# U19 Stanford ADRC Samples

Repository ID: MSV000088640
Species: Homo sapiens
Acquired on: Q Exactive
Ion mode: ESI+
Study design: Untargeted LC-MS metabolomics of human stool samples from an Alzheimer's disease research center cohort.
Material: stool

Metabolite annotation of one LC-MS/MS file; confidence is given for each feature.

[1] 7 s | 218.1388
81.070 / 7 = C6H9+; 97.065 / 8 = C6H9O+; 123.081 / 17 = C8H11O+; 125.096 / 7 = C8H13O+; 127.075 / 12 = C7H11O2+; 128.951 / 9; 137.096 / 8 = C9H13O+; 141.091 / 9 = C8H13O2+; 151.076 / 9 = C9H11O2+; 165.092 / 13 = C10H13O2+; 176.972 / 18; 183.102 / 30 = C10H15O3+; 194.974 / 7; 200.129 / 100 = C10H18NO3+; 201.112 / 15 = C10H17O4+; 203.128 / 7; 211.096 / 7; 218.139 / 13 = C10H20NO4+ (precursor)
Identity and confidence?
Composition C10H20NO4+; not identified further.

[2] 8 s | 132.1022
62.929 / 18; 69.070 / 6 = C5H9+; 72.045 / 3; 72.937 / 28; 86.060 / 5 = C4H8NO+; 86.097 / 100 = C5H12N+; 87.100 / 4; 90.055 / 4 = C3H8NO2+; 90.903 / 4; 90.948 / 9; 97.008 / 4; 106.992 / 7; 113.964 / 24; 114.055 / 5; 121.966 / 10; 123.965 / 4; 125.003 / 7; 132.102 / 5 = C6H14NO2+ (precursor)
Identity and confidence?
Ion C6H14NO2+, likely [M+H]+ of C6H13NO2; structure open. Likely class: Carboxylic acids and derivatives.
Candidates for C6H13NO2 [M+H]+, with the chance of each: 11% Leucine, CC(C)CC(N)C(=O)O; 11% Isoleucine, CCC(C)C(N)C(=O)O; 3% Norleucine, CCCCC(N)C(=O)O; 75% not listed

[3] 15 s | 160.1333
55.055 / 10 = C4H7+; 59.050 / 2; 60.081 / 29 = C3H10N+; 61.085 / 1; 70.065 / 1; 83.049 / 4 = C5H7O+; 101.060 / 43 = C5H9O2+; 102.063 / 3; 133.035 / 1; 160.133 / 100 = C8H18NO2+ (precursor)
What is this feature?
Composition C8H18NO2+; not identified further.

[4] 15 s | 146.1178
60.081 / 43 = C3H10N+; 61.085 / 1; 84.045 / 44 = C4H6NO+; 84.081 / 32 = C5H10N+; 85.029 / 1; 87.044 / 79 = C4H7O2+; 88.039 / 2; 88.048 / 3; 101.060 / 2; 102.055 / 13 = C4H8NO2+; 128.107 / 1; 130.050 / 17; 130.087 / 13 = C6H12NO2+; 146.118 / 100 = C7H16NO2+ (precursor)
Annotation?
Composition C7H16NO2+; not identified further.

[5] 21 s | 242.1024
70.065 / 3; 84.081 / 11 = C5H10N+; 86.097 / 4; 114.055 / 9 = C5H8NO2+; 121.065 / 12 = C8H9O+; 134.097 / 7 = C9H12N+; 140.035 / 8 = C6H6NO3+; 141.038 / 7; 146.093 / 4; 152.071 / 7 = C8H10NO2+; 162.091 / 47 = C10H12NO+; 163.095 / 6; 180.102 / 100 = C10H14NO2+; 181.105 / 12; 224.092 / 7 = C11H14NO4+; 225.123 / 3; 226.119 / 4; 242.102 / 17 = C11H16NO5+ (precursor)
Which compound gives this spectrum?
Composition C11H16NO5+; not identified further.

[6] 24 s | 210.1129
55.055 / 16 = C4H7+; 83.049 / 8 = C5H7O+; 87.044 / 8 = C4H7O2+; 101.060 / 35 = C5H9O2+; 109.076 / 19; 110.060 / 8 = C6H8NO+; 111.055 / 19; 123.044 / 10 = C7H7O2+; 149.060 / 7 = C9H9O2+; 150.055 / 9 = C8H8NO2+; 150.092 / 8 = C9H12NO+; 164.107 / 16 = C10H14NO+; 165.055 / 13 = C9H9O3+; 166.087 / 7 = C9H12NO2+; 167.082 / 10; 194.082 / 11 = C10H12NO3+; 194.093 / 10; 210.113 / 100 = C11H16NO3+ (precursor)
Best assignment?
Ion C11H16NO3+, likely [M+H]+ of C11H15NO3; structure open.

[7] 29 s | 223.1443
55.055 / 47 = C4H7+; 58.066 / 9 = C3H8N+; 83.049 / 17 = C5H7O+; 93.070 / 11 = C7H9+; 101.060 / 82 = C5H9O2+; 108.045 / 9 = C6H6NO+; 112.051 / 20; 121.065 / 9 = C8H9O+; 123.092 / 95 = C7H11N2+; 124.076 / 8 = C7H10NO+; 124.095 / 8; 146.060 / 16 = C9H8NO+; 164.082 / 9; 165.055 / 15; 178.087 / 53 = C10H12NO2+; 206.082 / 42; 206.093 / 41; 223.144 / 100 = C12H19N2O2+ (precursor)
Annotation?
Composition C12H19N2O2+; not identified further.

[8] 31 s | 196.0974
55.055 / 19 = C4H7+; 81.034 / 22 = C5H5O+; 83.049 / 7 = C5H7O+; 85.029 / 6 = C4H5O2+; 96.044 / 96 = C5H6NO+; 97.048 / 7; 101.060 / 43 = C5H9O2+; 110.060 / 5 = C6H8NO+; 146.060 / 6 = C9H8NO+; 150.092 / 12 = C9H12NO+; 151.039 / 8 = C8H7O3+; 151.087 / 5; 152.071 / 5 = C8H10NO2+; 167.070 / 5 = C9H11O3+; 178.087 / 32 = C10H12NO2+; 179.090 / 5; 179.118 / 18; 196.097 / 100 = C10H14NO3+ (precursor)
What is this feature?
Ion C10H14NO3+, likely [M+H]+ of C10H13NO3; structure open.
